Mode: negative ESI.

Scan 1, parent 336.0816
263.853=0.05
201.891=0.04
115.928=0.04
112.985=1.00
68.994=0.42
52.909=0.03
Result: C12H13F3N3O5-; most likely C10H13N3O3 as [M+CF3COO]-. No structure assigned. Another ion of the same compound would help confirm this. Elutes at 8.2 min.
Fragment ions: m/z 112.985 C2F3O2-

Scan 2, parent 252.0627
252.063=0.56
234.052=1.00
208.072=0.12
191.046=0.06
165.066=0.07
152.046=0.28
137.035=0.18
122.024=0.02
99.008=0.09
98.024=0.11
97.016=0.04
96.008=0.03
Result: C10H10N3O5-; most likely C10H11N3O5 as [M-H]-. No structure assigned. Elutes at 5.6 min.
Fragment ions: m/z 98.024 C4H4NO2- | m/z 99.008 C4H3O3- | m/z 137.035 C6H5N2O2- | m/z 152.046 C6H6N3O2- | m/z 165.066 C8H9N2O2- (loss of C2HNO3) | m/z 191.046 C9H7N2O3- (loss of CH3NO2) | m/z 208.072 C9H10N3O3- (loss of CO2) | m/z 234.052 C10H8N3O4- (loss of H2O) | m/z 252.063 C10H10N3O5- (precursor)
Structure candidates for C10H11N3O5 [M-H]-, most likely first: 4-[2-(4-nitrophenyl)hydrazinyl]-4-oxobutanoic acid, O=C(O)CCC(=O)NNc1ccc([N+](=O)[O-])cc1 (in silico): 0.20 | O=C(O)CCC(=O)NNc1cccc([N+](=O)[O-])c1 (in silico): 0.03 | something else: 0.77

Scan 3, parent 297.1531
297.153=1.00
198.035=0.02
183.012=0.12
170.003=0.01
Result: C16H25O3S-; most likely C16H26O3S as [M-H]-. No structure assigned. Class: Benzene and substituted derivatives. Elutes at 10.2 min.
Fragment ions: m/z 183.012 C8H7O3S- | m/z 198.035 C9H10O3S-• | m/z 297.153 C16H25O3S- (precursor)
Structure candidates for C16H26O3S [M-H]-, most likely first: 4-decan-3-ylbenzenesulfonic acid, CCCCCCCC(CC)c1ccc(S(=O)(=O)O)cc1: 0.19 | 4-decan-2-ylbenzenesulfonic acid, CCCCCCCCC(C)c1ccc(S(=O)(=O)O)cc1: 0.07 | 4-decylbenzenesulfonic acid, CCCCCCCCCCc1ccc(S(=O)(=O)O)cc1: 0.05 | 4-decan-5-ylbenzenesulfonic acid, CCCCCC(CCCC)c1ccc(S(=O)(=O)O)cc1: 0.04 | C10-LAS, CCCCCCC(CCC)c1ccc(S(=O)(=O)O)cc1: 0.04 | something else: 0.61

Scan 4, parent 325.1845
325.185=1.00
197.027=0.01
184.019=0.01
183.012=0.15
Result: C18H29O3S-; most likely C18H30O3S as [M-H]-. No structure assigned. Elutes at 10.5 min.
Fragment ions: m/z 183.012 C8H7O3S- | m/z 325.185 C18H29O3S- (precursor)
Structure candidates for C18H30O3S [M-H]-, most likely first: 4-dodecan-3-ylbenzenesulfonic acid, CCCCCCCCCC(CC)c1ccc(S(=O)(=O)O)cc1: 0.17 | 4-dodecan-6-ylbenzenesulfonic acid, CCCCCCC(CCCCC)c1ccc(S(=O)(=O)O)cc1: 0.12 | 4-dodecan-2-ylbenzenesulfonic acid, CCCCCCCCCCC(C)c1ccc(S(=O)(=O)O)cc1: 0.06 | Dodecylbenzenesulfonic acid, CCCCCCCCCCCCc1ccc(S(=O)(=O)O)cc1: 0.05 | something else: 0.60

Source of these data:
Organism: Homo sapiens
Acquired on: Thermo Q Exactive HF hybrid Orbitrap
Study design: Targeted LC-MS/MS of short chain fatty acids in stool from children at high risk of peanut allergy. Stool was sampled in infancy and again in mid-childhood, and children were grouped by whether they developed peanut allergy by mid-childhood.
Time: mid-childhood
Clinical group: no peanut allergy
Material: stool
Method: reversed phase C18, negative mode, targeted PRM, derivatized SCFA
Sample metadata: chromatography: Reversed phase; Acquity BEH C18 (150 x 2mm, 1.7um)
Data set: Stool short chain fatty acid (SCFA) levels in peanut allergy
